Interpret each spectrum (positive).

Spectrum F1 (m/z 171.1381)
{"productMz": [79.054, 93.069, 97.064, 99.006, 111.118, 135.114, 137.026, 153.126, 161.072, 171.134], "h": [18, 24, 20, 15, 42, 25, 13, 100, 13, 29], "ion": ["C6H7+", "C7H9+", "C6H9O+", "", "C8H15+", "", "", "C10H17O+", "", ""]}
Likely formula C10H18O2 ([M+H]+, ion C10H19O2+). (p = 0.92). Retention time: 231 s.
Chance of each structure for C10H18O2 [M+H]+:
- delta-Decalactone, CCCCCC1CCCC(=O)O1: 7%
- none of these: 93%

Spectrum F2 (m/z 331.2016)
{"productMz": [98.982, 132.081, 146.059, 159.092, 160.077, 188.072, 189.073, 205.096, 206.096, 285.195], "h": [97, 13, 20, 28, 14, 100, 14, 86, 19, 16], "ion": ["", "C9H10N+", "C9H8NO+", "C10H11N2+", "C10H10NO+", "C11H10NO2+", "", "C11H13N2O2+", "", "C18H25N2O+"]}
Likely formula C19H26N2O3 ([M+H]+, ion C19H27N2O3+). Likely class: Carboxylic acids and derivatives. (p = 0.94). Retention time: 223 s.
Chance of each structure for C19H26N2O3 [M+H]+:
- Trp-C8:0, CCCCCCCC(=O)NC(Cc1c[nH]c2ccccc12)C(=O)O: 30%
- none of these: 70%

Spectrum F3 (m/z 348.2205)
{"productMz": [75.025, 102.054, 149.025, 166.053, 168.050, 208.206, 238.220, 284.223, 285.226, 348.219], "h": [14, 8, 13, 100, 10, 5, 18, 88, 16, 13], "ion": ["C3H7S+", "C4H8NO2+", "C5H9O3S+", "C5H12NO3S+", "", "C14H26N+", "", "C16H30NO3+", "", "C17H34NO4S+ precursor"]}
Likely formula C17H33NO4S ([M+H]+, ion C17H34NO4S+). Likely class: Carboxylic acids and derivatives. (p = 0.96). Retention time: 229 s.
Chance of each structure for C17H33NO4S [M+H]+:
- 2-(dodecanoylamino)-4-methylsulfinylbutanoic acid, CCCCCCCCCCCC(=O)NC(CCS(C)=O)C(=O)O (in silico): 15%
- none of these: 85%

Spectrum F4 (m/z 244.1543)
{"productMz": [85.063, 86.097, 87.099, 120.078, 132.101, 154.072, 172.115, 197.125, 198.150, 217.132], "h": [34, 100, 15, 42, 24, 20, 15, 16, 67, 16], "ion": ["", "C5H12N+", "", "", "C6H14NO2+", "", "", "", "C11H20NO2+", ""]}
Ion formula C12H22NO4+; adduct and structure open. Likely class: Carboxylic acids and derivatives. (p = 0.93). Retention time: 203 s.

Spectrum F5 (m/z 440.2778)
{"productMz": [86.099, 104.107, 180.081, 184.073, 185.072, 207.037, 257.209, 279.039, 326.211, 440.279], "h": [13, 55, 10, 57, 16, 11, 14, 14, 18, 100], "ion": ["", "C5H14NO+", "C13H10N+", "", "", "", "C15H29O3+", "", "C14H33NO5P+", "C20H43NO7P+ precursor"]}
Level 3: LPC 12:0 | C20H42NO7P | [M+H]+. Branching and the place of the chain on the backbone are not determined. Retention time: 219 s.

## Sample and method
Organism or sample type: Klebsiella pneumoniae
Instrument: maXis 4G
Extract: solid-phase extraction, methanol eluate
Medium: tryptic soy broth
Material: culture supernatant
Title: AMG Bloom Attack
